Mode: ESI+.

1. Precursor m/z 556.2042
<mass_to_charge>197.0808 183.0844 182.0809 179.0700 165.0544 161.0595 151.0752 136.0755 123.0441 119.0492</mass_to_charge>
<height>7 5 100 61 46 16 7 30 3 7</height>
<label>"C10H13O4+" "" "C9H12NO3+" "C10H11O3+" "C9H9O3+" "C10H9O2+" "C9H11O2+" "C8H10NO+" "" "C8H7O+"</label>
ID: The ion is C25H34NO13+. Confidence 1.00. Observed at 116 s.

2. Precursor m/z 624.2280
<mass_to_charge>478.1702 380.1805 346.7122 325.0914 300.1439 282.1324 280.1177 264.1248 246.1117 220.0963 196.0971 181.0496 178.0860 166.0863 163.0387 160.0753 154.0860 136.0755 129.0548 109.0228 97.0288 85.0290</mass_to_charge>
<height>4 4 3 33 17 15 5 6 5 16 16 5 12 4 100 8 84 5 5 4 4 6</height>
<label>"" "" "" "C15H17O8+" "C14H22NO6+" "" "C14H18NO5+" "" "C14H16NO3+" "C12H14NO3+" "C10H14NO3+" "C9H9O4+" "C10H12NO2+" "C9H12NO2+" "C9H7O3+" "C10H10NO+" "C8H12NO2+" "C8H10NO+" "C6H9O3+" "" "" "C4H5O2+"</label>
ID: Likely formula C29H37NO14 ([M+H]+, ion C29H38NO14+). Confidence 0.97. Observed at 117 s.

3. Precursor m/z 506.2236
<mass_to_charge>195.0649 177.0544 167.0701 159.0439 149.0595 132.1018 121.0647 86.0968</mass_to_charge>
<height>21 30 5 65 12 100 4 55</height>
<label>"C10H11O4+" "C10H9O3+" "C9H11O3+" "C10H7O2+" "C9H9O2+" "C6H14NO2+" "" "C5H12N+"</label>
ID: The ion is C22H36NO12+. Confidence 0.99. Observed at 134 s.

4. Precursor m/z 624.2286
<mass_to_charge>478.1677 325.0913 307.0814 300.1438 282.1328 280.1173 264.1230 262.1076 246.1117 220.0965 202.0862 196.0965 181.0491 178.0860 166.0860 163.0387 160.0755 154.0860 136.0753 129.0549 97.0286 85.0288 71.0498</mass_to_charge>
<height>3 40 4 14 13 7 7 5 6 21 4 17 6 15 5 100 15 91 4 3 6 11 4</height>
<label>"" "C15H17O8+" "C15H15O7+" "C14H22NO6+" "C14H20NO5+" "C14H18NO5+" "C14H18NO4+" "C14H16NO4+" "C14H16NO3+" "C12H14NO3+" "C12H12NO2+" "C10H14NO3+" "C9H9O4+" "C10H12NO2+" "C9H12NO2+" "C9H7O3+" "C10H10NO+" "C8H12NO2+" "C8H10NO+" "" "C5H5O2+" "C4H5O2+" "C4H7O+"</label>
ID: Likely formula C29H37NO14 ([M+H]+, ion C29H38NO14+). Confidence 0.97. Observed at 218 s.

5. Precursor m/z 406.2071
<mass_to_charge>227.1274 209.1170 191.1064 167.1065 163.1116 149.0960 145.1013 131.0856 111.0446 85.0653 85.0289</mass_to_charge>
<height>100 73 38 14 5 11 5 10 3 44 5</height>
<label>"C12H19O4+ (loss of C6H13NO5)" "C12H17O3+ (loss of C6H15NO6)" "C12H15O2+" "C10H15O2+" "C11H15O+" "C10H13O+" "C11H13+" "C10H11+" "C6H7O2+" "C5H9O+" "C4H5O2+"</label>
ID: C18H28O9, seen as [M+NH4]+. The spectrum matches 12:4+3O fatty acyl hexoside, O=C(O)CC1CCC(=O)C1CC=CCCOC1OC(CO)C(O)C(O)C1O (MSI level 2). Isomers are not excluded. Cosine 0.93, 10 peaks. Observed at 232 s.

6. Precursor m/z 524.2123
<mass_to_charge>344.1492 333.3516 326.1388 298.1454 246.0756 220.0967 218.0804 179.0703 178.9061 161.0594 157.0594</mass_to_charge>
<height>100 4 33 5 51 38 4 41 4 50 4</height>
<label>"C19H22NO5+ (loss of C6H12O6)" "" "C19H20NO4+ (loss of C6H14O7)" "" "C13H12NO4+" "C12H14NO3+" "C12H12NO3+" "C10H11O3+" "" "C10H9O2+" ""</label>
ID: The ion is C25H34NO11+. Likely class: Prenol lipids. Confidence 0.99. Observed at 232 s.

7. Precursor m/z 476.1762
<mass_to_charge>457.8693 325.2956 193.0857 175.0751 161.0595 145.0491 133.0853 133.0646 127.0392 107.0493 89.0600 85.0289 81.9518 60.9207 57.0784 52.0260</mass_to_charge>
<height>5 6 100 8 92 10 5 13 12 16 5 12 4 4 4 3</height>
<label>"" "" "C11H13O3+" "C11H11O2+" "C10H9O2+" "C6H9O4+" "C6H13O3+" "C9H9O+" "C6H7O3+" "C7H7O+" "C4H9O2+" "C4H5O2+" "" "" "" ""</label>
ID: Likely formula C20H26O12 ([M+NH4]+, ion C20H30NO12+). Confidence 0.95. Observed at 234 s.
Ranked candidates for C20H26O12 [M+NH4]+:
  0.20 COc1cc(C=CCO)cc(OC)c1OC1OC(COC(=O)CC(=O)O)C(O)C(O)C1O (in silico)
  0.80 not listed

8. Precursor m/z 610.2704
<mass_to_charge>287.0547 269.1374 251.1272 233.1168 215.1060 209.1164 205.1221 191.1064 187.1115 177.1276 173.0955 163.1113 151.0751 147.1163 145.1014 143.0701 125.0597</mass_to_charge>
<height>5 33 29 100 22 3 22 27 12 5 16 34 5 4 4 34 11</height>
<label>"C15H11O6+" "C14H21O5+" "C14H19O4+" "C14H17O3+" "C14H15O2+" "" "C13H17O2+" "C12H15O2+" "C13H15O+" "C12H17O+" "C12H13O+" "C11H15O+" "C9H11O2+" "C11H15+" "C11H13+" "C7H11O3+" "C7H9O2+"</label>
ID: Likely formula C26H40O15 ([M+NH4]+, ion C26H44NO15+). Confidence 0.98. Observed at 252 s.

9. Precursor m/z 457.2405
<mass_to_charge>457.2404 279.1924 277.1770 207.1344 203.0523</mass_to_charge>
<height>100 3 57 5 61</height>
<label>"C21H38NaO9+ precursor" "C15H28NaO3+ (loss of C6H10O6)" "C15H26NaO3+ (loss of C6H12O6)" "" "C6H12NaO6+"</label>
ID: Likely formula C21H38O9 ([M+Na]+, ion C21H38NaO9+). Likely class: Prenol lipids. Confidence 0.99. Observed at 254 s.

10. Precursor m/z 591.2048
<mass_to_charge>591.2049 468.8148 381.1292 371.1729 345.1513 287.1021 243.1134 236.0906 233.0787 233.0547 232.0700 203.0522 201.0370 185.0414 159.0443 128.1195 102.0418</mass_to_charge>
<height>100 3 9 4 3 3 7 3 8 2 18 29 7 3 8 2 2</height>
<label>"C27H36NaO13+ precursor" "" "" "" "C14H26NaO8+" "" "" "" "C11H14NaO4+" "" "C11H13NaO4+•" "C6H12NaO6+" "C6H10NaO6+" "C6H10NaO5+" "C10H7O2+" "" ""</label>
ID: Likely formula C27H36O13 ([M+Na]+, ion C27H36NaO13+). Confidence 0.91. Observed at 257 s.
Ranked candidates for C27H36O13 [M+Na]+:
  0.46 Guaiacylglycerol beta-sinapyl ether 7-O-glucoside, COc1cc(C(OC2OC(CO)C(O)C(O)C2O)C(CO)Oc2c(OC)cc(C=CCO)cc2OC)ccc1O
  0.13 COc1cc(C=CCO)ccc1OC(CO)C(OC1OC(CO)C(O)C(O)C1O)c1cc(OC)c(O)c(OC)c1
  0.06 Citrusin B, COc1cc(C(O)C(CO)Oc2c(OC)cc(C=CCO)cc2OC)ccc1OC1OC(CO)C(O)C(O)C1O
  0.35 not listed

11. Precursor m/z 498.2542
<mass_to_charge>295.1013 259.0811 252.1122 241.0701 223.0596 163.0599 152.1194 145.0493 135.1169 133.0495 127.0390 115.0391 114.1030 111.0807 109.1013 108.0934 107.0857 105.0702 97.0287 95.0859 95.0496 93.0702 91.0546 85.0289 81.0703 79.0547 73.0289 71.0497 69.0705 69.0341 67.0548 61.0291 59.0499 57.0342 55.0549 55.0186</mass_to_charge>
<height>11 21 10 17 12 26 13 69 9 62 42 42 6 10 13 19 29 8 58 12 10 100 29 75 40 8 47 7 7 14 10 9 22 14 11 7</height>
<label>"C11H19O9+" "C11H15O7+" "" "C11H13O6+" "C11H11O5+" "C6H11O5+" "" "C6H9O4+" "C10H15+" "C5H9O4+" "C6H7O3+" "C5H7O3+" "" "C7H11O+" "C8H13+" "" "C8H11+" "C8H9+" "C5H5O2+" "C7H11+" "C6H7O+" "C7H9+" "C7H7+" "C4H5O2+" "C6H9+" "C6H7+" "C3H5O2+" "C4H7O+" "C5H9+" "C4H5O+" "C5H7+" "C2H5O2+" "C3H7O+" "C3H5O+" "C4H7+" "C3H3O+"</label>
ID: Likely formula C21H36O12 ([M+NH4]+, ion C21H40NO12+). Confidence 0.97. Observed at 260 s.

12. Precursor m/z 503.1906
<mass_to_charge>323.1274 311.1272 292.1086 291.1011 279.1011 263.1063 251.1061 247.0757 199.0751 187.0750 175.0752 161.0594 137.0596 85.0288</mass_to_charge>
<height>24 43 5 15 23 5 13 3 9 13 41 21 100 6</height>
<label>"C20H19O4+ (loss of C6H12O6)" "C19H19O4+ (loss of C7H12O6)" "" "C19H15O3+" "C18H15O3+" "C18H15O2+" "C17H15O2+" "" "C13H11O2+" "C12H11O2+" "C11H11O2+" "C10H9O2+" "C8H9O2+" "C4H5O2+"</label>
ID: The ion is C26H31O10+. Confidence 1.00. Observed at 264 s.

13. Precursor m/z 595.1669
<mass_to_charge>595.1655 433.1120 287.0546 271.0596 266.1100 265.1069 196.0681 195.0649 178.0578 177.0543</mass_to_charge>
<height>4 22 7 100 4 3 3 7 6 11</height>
<label>"C27H31O15+ precursor" "C21H21O10+ (loss of C6H10O5)" "C15H11O6+" "C15H11O5+" "" "" "" "C10H11O4+" "" "C10H9O3+"</label>
ID: The ion is C27H31O15+. Confidence 1.00. Observed at 271 s.

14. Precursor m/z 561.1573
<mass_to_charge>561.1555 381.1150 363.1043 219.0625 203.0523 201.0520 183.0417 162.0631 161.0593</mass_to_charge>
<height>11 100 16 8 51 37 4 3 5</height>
<label>"C25H30NaO13+ precursor" "C16H22NaO9+ (loss of C9H8O4)" "C16H20NaO8+ (loss of C9H10O5)" "C10H12NaO4+" "C6H12NaO6+" "C10H10NaO3+" "" "" "C10H9O2+"</label>
ID: Likely formula C25H30O13 ([M+Na]+, ion C25H30NaO13+). Confidence 0.99. Observed at 288 s.

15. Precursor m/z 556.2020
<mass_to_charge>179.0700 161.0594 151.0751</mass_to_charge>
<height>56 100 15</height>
<label>"C10H11O3+" "C10H9O2+" "C9H11O2+"</label>
ID: Likely formula C25H30O13 ([M+NH4]+, ion C25H34NO13+). Confidence 0.75. Observed at 288 s.

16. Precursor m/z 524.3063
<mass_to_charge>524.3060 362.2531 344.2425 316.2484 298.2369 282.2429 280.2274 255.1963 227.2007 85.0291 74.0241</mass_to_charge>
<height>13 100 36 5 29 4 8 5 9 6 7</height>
<label>"C24H46NO11+ precursor" "C18H36NO6+ (loss of C6H10O5)" "C18H34NO5+ (loss of C6H12O6)" "C17H34NO4+" "C17H32NO3+" "" "C17H30NO2+" "C15H27O3+" "C14H27O2+" "C4H5O2+" "C2H4NO2+"</label>
ID: Likely formula C24H45NO11 ([M+H]+, ion C24H46NO11+). Confidence 0.97. Observed at 289 s.

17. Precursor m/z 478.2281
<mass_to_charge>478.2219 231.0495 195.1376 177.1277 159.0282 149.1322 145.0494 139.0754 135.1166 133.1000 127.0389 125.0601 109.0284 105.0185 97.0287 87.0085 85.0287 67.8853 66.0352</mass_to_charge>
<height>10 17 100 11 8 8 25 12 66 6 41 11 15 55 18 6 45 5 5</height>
<label>"" "C9H11O7+" "C12H19O2+" "C12H17O+" "C6H7O5+" "C11H17+" "C6H9O4+" "C8H11O2+" "C10H15+" "" "C6H7O3+" "C7H9O2+" "C6H5O2+" "C3H5O4+" "C5H5O2+" "C3H3O3+" "C4H5O2+" "" ""</label>
ID: Likely formula C21H32O11 ([M+NH4]+, ion C21H36NO11+). Confidence 0.97. Observed at 316 s.
Ranked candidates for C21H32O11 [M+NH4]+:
  0.12 CCC=CCC1C(CC(=O)O)CCC1OC1OC(COC(=O)CC(=O)O)C(O)C(O)C1O (in silico)
  0.88 not listed

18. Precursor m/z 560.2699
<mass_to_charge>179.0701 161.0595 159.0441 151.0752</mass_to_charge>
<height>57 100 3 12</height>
<label>"C10H11O3+" "C10H9O2+" "" "C9H11O2+"</label>
ID: Likely formula C26H38O12 ([M+NH4]+, ion C26H42NO12+). Likely class: Prenol lipids. Confidence 1.00. Observed at 318 s.
Ranked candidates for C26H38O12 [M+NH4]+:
  0.21 CC(=CCO)CCC=C(C)C(=O)OC1(C)CCC2(O)C(C=O)=COC(OC3OC(CO)C(O)C(O)C3O)C12
  0.79 not listed

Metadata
Organism: Rotheca myricoides
Instrument: Orbitrap Fusion
This injection: setting: botanical garden, adult live plants; material: flower
Study: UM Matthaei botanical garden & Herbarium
Tags: Plant peptides
